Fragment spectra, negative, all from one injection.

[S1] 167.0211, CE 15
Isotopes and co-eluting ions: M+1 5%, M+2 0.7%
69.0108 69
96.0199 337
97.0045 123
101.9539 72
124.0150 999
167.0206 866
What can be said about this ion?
The ion is C5H3N4O3-. Likely class: Imidazopyrimidines. Eluted at 0.9 min.
Annotated peaks: 69.0108 C2HN2O- (loss of C3H2N2O2); 96.0199 C3H2N3O- (loss of C2HNO2); 97.0045 C3HN2O2- (loss of C2H2N2O); 124.0150 C4H2N3O2- (loss of HNCO); 167.0206 C5H3N4O3- (precursor)

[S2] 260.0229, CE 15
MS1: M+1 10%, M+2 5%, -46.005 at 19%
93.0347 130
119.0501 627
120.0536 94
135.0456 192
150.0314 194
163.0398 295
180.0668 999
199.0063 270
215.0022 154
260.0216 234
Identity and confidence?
The ion is C9H10NO6S-. Eluted at 1.2 min.
Annotated peaks: 93.0347 C6H5O-; 119.0501 C8H7O-; 135.0456 C8H7O2-; 163.0398 C9H7O3- (loss of H3NO3S); 180.0668 C9H10NO3- (loss of SO3); 199.0063 C8H7O4S- (loss of CH3NO2); 215.0022 C8H7O5S- (loss of CH3NO); 260.0216 C9H10NO6S- (precursor)

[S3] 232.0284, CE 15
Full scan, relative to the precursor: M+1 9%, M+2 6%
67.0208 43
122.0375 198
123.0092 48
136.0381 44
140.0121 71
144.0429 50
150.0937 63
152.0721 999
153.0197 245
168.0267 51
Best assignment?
Ion C8H10NO5S-, likely [M-H]- of C8H11NO5S; structure open. Likely class: Organic sulfuric acids and derivatives. Eluted at 1.4 min.
Annotated peaks: 152.0721 C8H10NO2- (loss of SO3); 153.0197 C7H5O4- (loss of CH5NOS)
Structure candidates for C8H11NO5S [M-H]-, most likely first: dopamine 3-O-sulfate, NCCc1ccc(O)c(OS(=O)(=O)O)c1, p=10%; dopamine 4-O-sulfate, NCCc1ccc(OS(=O)(=O)O)c(O)c1, p=9%; not listed, p=81%

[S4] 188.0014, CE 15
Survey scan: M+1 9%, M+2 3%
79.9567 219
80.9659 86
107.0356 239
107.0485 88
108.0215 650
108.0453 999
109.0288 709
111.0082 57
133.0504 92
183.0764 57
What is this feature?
Ion C6H6NO4S-, likely [M-H]- of C6H7NO4S; structure open. Eluted at 1.5 min.
Annotated peaks: 80.9659 HO3S-; 108.0453 C6H6NO- (loss of SO3); 109.0288 C6H5O2- (loss of HNO2S); 111.0082 C5H3O3- (loss of CH3NOS)
Structure candidates for C6H7NO4S [M-H]-, most likely first: 2-aminophenol-4-sulfonic acid, Nc1cc(S(=O)(=O)O)ccc1O, p=7%; Cc1ccc(OS(=O)(=O)O)cn1 (in silico), p=3%; not listed, p=90%

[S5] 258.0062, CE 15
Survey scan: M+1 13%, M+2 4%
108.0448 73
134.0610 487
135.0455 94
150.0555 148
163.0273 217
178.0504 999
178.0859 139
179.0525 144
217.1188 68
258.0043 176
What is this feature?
Ion C9H8NO6S-, likely [M-H]- of C9H9NO6S; structure open. Eluted at 1.6 min.
Annotated peaks: 108.0448 C6H6NO-; 134.0610 C8H8NO-; 135.0455 C8H7O2-; 150.0555 C8H8NO2-; 178.0504 C9H8NO3- (loss of SO3)

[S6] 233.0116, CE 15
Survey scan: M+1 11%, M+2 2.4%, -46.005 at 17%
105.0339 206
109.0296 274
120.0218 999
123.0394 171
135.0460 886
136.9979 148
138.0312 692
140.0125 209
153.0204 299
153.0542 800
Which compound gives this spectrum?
The ion is C8H9O6S-. Eluted at 1.8 min.
Annotated peaks: 105.0339 C7H5O-; 109.0296 C6H5O2-; 135.0460 C8H7O2- (loss of H2O4S); 153.0204 C7H5O4- (loss of CH4O2S)

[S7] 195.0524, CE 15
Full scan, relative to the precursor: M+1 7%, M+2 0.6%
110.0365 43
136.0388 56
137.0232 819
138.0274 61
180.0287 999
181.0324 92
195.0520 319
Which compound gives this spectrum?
Ion C7H7N4O3-, likely [M-H]- of C7H8N4O3; structure open. Eluted at 1.9 min.
Annotated peaks: 110.0365 C4H4N3O- (loss of C3H3NO2); 195.0520 C7H7N4O3- (precursor)
Structure candidates for C7H8N4O3 [M-H]-, most likely first: 1,7-dimethyluric acid, Cn1c(=O)[nH]c2[nH]c(=O)n(C)c2c1=O, p=40%; 6,8-dihydroxy-3,7-dimethylpurin-2-one, Cn1c(=O)[nH]c(=O)c2c1[nH]c(=O)n2C, p=7%; 3-hydroxy-1,8-dimethyl-7H-purine-2,6-dione, Cc1nc2c([nH]1)c(=O)n(C)c(=O)n2O, p=5%; 1,9-dimethyluric acid, Cn1c(=O)[nH]c2c([nH]c(=O)n2C)c1=O, p=3%; not listed, p=45%

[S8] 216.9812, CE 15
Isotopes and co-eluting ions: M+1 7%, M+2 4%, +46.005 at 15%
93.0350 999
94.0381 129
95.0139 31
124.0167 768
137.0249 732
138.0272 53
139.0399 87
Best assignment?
Ion C7H5O6S-, likely [M-H]- of C7H6O6S; structure open. Eluted at 2.0 min.
Annotated peaks: 93.0350 C6H5O-; 137.0249 C7H5O3- (loss of SO3)

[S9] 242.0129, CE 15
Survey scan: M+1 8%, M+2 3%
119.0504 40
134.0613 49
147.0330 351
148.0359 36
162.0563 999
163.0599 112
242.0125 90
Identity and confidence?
Ion C9H8NO5S-, likely [M-H]- of C9H9NO5S; structure open. Eluted at 2.0 min.
Annotated peaks: 134.0613 C8H8NO-; 162.0563 C9H8NO2- (loss of SO3); 242.0125 C9H8NO5S- (precursor)
Structure candidates for C9H9NO5S [M-H]-, most likely first: CC1C(=O)Nc2ccc(OS(=O)(=O)O)cc21 (in silico), p=13%; 1-methyl-5,6-dioxo-2,3-dihydroindole-2-sulfonic acid, CN1C2=CC(=O)C(=O)C=C2CC1S(=O)(=O)O, p=7%; not listed, p=80%

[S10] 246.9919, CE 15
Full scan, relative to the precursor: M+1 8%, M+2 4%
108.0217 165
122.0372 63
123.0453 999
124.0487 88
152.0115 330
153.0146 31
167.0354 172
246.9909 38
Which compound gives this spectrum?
Ion C8H7O7S-, likely [M-H]- of C8H8O7S; structure open. Likely class: Organic sulfuric acids and derivatives. Eluted at 2.0 min.
Annotated peaks: 123.0453 C7H7O2-; 167.0354 C8H7O4- (loss of SO3); 246.9909 C8H7O7S- (precursor)

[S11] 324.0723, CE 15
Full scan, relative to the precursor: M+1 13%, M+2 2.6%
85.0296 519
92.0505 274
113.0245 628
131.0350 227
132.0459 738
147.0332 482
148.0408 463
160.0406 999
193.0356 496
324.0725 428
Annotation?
Ion C14H14NO8-, likely [M-H]- of C14H15NO8; structure open. Eluted at 2.0 min.
Annotated peaks: 85.0296 C4H5O2-; 92.0505 C6H6N-; 113.0245 C5H5O3-; 131.0350 C5H7O4-; 132.0459 C8H6NO-; 148.0408 C8H6NO2-; 160.0406 C9H6NO2-; 193.0356 C6H9O7-; 324.0725 C14H14NO8- (precursor)

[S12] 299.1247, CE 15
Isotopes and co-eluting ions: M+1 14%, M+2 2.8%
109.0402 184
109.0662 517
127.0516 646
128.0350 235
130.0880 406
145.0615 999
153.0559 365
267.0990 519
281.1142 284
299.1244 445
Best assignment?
The ion is C13H19N2O6-. Eluted at 2.0 min.
Annotated peaks: 109.0402 C5H5N2O-; 109.0662 C7H9O-; 127.0516 C5H7N2O2-; 128.0350 C5H6NO3-; 130.0880 C6H12NO2-; 145.0615 C5H9N2O3-; 153.0559 C8H9O3-; 267.0990 C12H15N2O5- (loss of CH4O); 281.1142 C13H17N2O5- (loss of H2O); 299.1244 C13H19N2O6- (precursor)

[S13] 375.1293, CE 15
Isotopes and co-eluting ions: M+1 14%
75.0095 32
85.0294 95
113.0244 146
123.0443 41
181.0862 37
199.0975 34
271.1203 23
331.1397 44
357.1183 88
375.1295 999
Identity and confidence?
Ion C16H23O10-, likely [M-H]- of C16H24O10; structure open. Eluted at 2.1 min.
Annotated peaks: 75.0095 C2H3O3-; 85.0294 C4H5O2-; 113.0244 C5H5O3-; 123.0443 C7H7O2-; 181.0862 C10H13O3-; 199.0975 C10H15O4-; 271.1203 C13H19O6-; 331.1397 C15H23O8- (loss of CO2); 357.1183 C16H21O9- (loss of H2O); 375.1295 C16H23O10- (precursor)

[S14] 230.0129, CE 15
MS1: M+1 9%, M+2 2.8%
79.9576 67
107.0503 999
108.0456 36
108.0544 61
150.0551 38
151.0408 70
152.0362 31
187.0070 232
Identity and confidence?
Ion C8H8NO5S-, likely [M-H]- of C8H9NO5S; structure open. Eluted at 2.1 min.
Annotated peaks: 107.0503 C7H7O-; 151.0408 C8H7O3- (loss of HNO2S); 187.0070 C7H7O4S- (loss of HNCO)
Structure candidates for C8H9NO5S [M-H]-, most likely first: NC(=O)Cc1cccc(OS(=O)(=O)O)c1 (in silico), p=18%; not listed, p=82%

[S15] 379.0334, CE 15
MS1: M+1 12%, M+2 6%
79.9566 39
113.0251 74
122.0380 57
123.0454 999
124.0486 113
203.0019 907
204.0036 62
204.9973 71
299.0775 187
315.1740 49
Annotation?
Ion C13H15O11S-, likely [M-H]- of C13H16O11S; structure open. Eluted at 2.2 min.
Annotated peaks: 113.0251 C5H5O3-; 123.0454 C7H7O2-; 203.0019 C7H7O5S-; 299.0775 C13H15O8- (loss of SO3)

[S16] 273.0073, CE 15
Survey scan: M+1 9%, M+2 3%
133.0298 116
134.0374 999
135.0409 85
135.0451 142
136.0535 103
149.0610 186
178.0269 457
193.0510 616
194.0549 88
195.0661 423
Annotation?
Ion C10H9O7S-, likely [M-H]- of C10H10O7S; structure open. Eluted at 2.2 min.
Annotated peaks: 133.0298 C8H5O2-; 135.0451 C8H7O2-; 149.0610 C9H9O2-; 193.0510 C10H9O4- (loss of SO3)
Structure candidates for C10H10O7S [M-H]-, most likely first: ferulic acid 4-sulfate, COc1cc(C=CC(=O)O)ccc1OS(=O)(=O)O, p=34%; Isoferulic acid 3-sulfate, COc1ccc(C=CC(=O)O)cc1OS(=O)(=O)O, p=5%; COc1ccc(C=CC(=O)O)c(OS(=O)(=O)O)c1 (in silico), p=5%; not listed, p=56%

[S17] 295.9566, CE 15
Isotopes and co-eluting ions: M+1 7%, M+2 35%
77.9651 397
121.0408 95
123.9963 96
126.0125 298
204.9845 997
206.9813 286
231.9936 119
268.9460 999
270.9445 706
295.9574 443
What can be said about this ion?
Best structure, with high confidence: Hydrochlorothiazide, NS(=O)(=O)c1cc2c(cc1Cl)NCNS2(=O)=O (C7H8ClN3O4S2, [M-H]-). Eluted at 2.3 min.
Annotated peaks: 121.0408 C6H5N2O-; 204.9845 C6H6ClN2O2S- (loss of CHNO2S); 231.9936 C7H7ClN3O2S- (loss of O2S); 268.9460 C6H6ClN2O4S2- (loss of HCN); 295.9574 C7H7ClN3O4S2- (precursor)
Structure candidates for C7H8ClN3O4S2 [M-H]-, most likely first: Hydrochlorothiazide, NS(=O)(=O)c1cc2c(cc1Cl)NCNS2(=O)=O, p=99%; not listed, p=1%

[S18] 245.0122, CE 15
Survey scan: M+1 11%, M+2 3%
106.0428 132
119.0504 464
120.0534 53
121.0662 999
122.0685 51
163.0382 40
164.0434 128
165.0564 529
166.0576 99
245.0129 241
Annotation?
C9H10O6S, [M-H]-: 3-(3-Hydroxyphenyl)propionic acid sulfate or an isomer (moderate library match). O=C(O)CCc1cccc(OS(=O)(=O)O)c1. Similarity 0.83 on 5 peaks. Eluted at 2.3 min.
Annotated peaks: 119.0504 C8H7O-; 121.0662 C8H9O-; 165.0564 C9H9O3- (loss of SO3); 245.0129 C9H9O6S- (precursor)

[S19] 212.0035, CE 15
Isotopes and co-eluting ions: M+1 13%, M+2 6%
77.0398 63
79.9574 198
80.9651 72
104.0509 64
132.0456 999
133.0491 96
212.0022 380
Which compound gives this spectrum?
The ion is C8H6NO4S-. Eluted at 2.3 min.
Annotated peaks: 77.0398 C6H5-; 80.9651 HO3S-; 104.0509 C7H6N-; 132.0456 C8H6NO- (loss of SO3); 212.0022 C8H6NO4S- (precursor)

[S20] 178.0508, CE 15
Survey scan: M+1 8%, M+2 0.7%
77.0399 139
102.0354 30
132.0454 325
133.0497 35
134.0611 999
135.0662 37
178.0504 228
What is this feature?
The ion is C9H8NO3-. Eluted at 2.4 min.
Annotated peaks: 77.0399 C6H5-; 132.0454 C8H6NO- (loss of CH2O2); 134.0611 C8H8NO- (loss of CO2); 178.0504 C9H8NO3- (precursor)

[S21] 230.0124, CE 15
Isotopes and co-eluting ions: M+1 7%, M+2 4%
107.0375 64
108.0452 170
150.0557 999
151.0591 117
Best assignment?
The ion is C8H8NO5S-. Eluted at 2.5 min.
Annotated peaks: 108.0452 C6H6NO-; 150.0557 C8H8NO2- (loss of SO3)

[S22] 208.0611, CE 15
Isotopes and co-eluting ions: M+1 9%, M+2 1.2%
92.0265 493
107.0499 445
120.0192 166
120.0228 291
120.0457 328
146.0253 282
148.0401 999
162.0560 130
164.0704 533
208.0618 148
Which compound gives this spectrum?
The ion is C10H10NO4-. Eluted at 2.7 min.
Annotated peaks: 107.0499 C7H7O-; 120.0457 C7H6NO- (loss of C3H4O3); 148.0401 C8H6NO2- (loss of C2H4O2); 162.0560 C9H8NO2- (loss of CH2O2); 208.0618 C10H10NO4- (precursor)

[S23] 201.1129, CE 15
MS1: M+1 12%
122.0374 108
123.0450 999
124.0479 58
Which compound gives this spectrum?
The ion is C10H17O4-. Eluted at 2.7 min.
Annotated peaks: 123.0450 C7H7O2- (loss of C3H10O2)

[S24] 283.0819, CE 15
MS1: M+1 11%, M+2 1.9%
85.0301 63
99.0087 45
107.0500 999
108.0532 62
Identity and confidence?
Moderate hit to P-cresol glucuronide, Cc1ccc(OC2OC(C(=O)O)C(O)C(O)C2O)cc1; C13H16O7 as [M-H]-. The formula is firmer than the structure. Eluted at 2.9 min.
Annotated peaks: 85.0301 C4H5O2-; 99.0087 C4H3O3-; 107.0500 C7H7O-

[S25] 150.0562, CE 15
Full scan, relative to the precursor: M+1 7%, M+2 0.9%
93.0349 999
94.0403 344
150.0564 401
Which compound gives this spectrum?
Ion C8H8NO2-, likely [M-H]- of C8H9NO2; structure open. Eluted at 3.0 min.
Annotated peaks: 93.0349 C6H5O- (loss of C2H3NO); 150.0564 C8H8NO2- (precursor)
Structure candidates for C8H9NO2 [M-H]-, most likely first: 2-hydroxy-N-methylbenzamide, CNC(=O)c1ccccc1O, p=46%; not listed, p=54%

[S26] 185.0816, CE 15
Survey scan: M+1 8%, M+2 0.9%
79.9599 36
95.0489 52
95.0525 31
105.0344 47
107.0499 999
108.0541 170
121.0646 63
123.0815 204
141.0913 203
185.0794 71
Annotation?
Ion C9H13O4-, likely [M-H]- of C9H14O4; structure open. Eluted at 3.2 min.
Annotated peaks: 95.0489 C6H7O- (loss of C3H6O3); 105.0344 C7H5O- (loss of C2H8O3); 107.0499 C7H7O- (loss of C2H6O3); 121.0646 C8H9O- (loss of CH2O2 + H2O); 123.0815 C8H11O- (loss of CH2O3); 141.0913 C8H13O2- (loss of CO2)
Structure candidates for C9H14O4 [M-H]-, most likely first: 1,1-Cyclopentanediacetic acid, O=C(O)CC1(CC(=O)O)CCCC1, p=6%; 2-[3-(carboxymethyl)cyclopentyl]acetic acid, O=C(O)CC1CCC(CC(=O)O)C1, p=4%; not listed, p=90%

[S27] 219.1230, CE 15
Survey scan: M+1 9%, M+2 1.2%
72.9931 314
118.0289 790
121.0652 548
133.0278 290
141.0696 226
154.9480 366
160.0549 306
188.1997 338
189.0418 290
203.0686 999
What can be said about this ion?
No confident match or formula. Eluted at 3.3 min.

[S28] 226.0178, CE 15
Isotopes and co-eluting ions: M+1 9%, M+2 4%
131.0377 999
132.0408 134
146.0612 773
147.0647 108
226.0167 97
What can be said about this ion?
Ion C9H8NO4S-, likely [M-H]- of C9H9NO4S; structure open. Eluted at 3.6 min.
Annotated peaks: 146.0612 C9H8NO- (loss of SO3); 226.0167 C9H8NO4S- (precursor)
Structure candidates for C9H9NO4S [M-H]-, most likely first: Cn1ccc2cc(OS(=O)(=O)O)ccc21 (in silico), p=8%; Cn1cc(OS(=O)(=O)O)c2ccccc21 (in silico), p=4%; not listed, p=88%

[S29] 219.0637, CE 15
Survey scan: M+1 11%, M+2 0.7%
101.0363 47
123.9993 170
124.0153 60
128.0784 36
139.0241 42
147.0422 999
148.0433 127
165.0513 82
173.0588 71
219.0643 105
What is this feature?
The ion is C10H12NaO4-. This ion alone may not settle the call. Eluted at 3.6 min.
Annotated peaks: 147.0422 C7H8NaO2- (loss of C3H4O2); 173.0588 C9H10NaO2- (loss of CH2O2); 219.0643 C10H12NaO4- (precursor)

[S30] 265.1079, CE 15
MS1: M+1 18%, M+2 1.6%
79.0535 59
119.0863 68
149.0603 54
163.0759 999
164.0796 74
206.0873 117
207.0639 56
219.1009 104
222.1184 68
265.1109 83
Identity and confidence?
The ion is C14H17O5-. Eluted at 4.2 min.
Annotated peaks: 119.0863 C9H11-; 149.0603 C9H9O2-; 163.0759 C10H11O2-; 219.1009 C13H15O3- (loss of CH2O2); 265.1109 C14H17O5- (precursor)

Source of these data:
MS platform: Waters SYNAPT G2-S
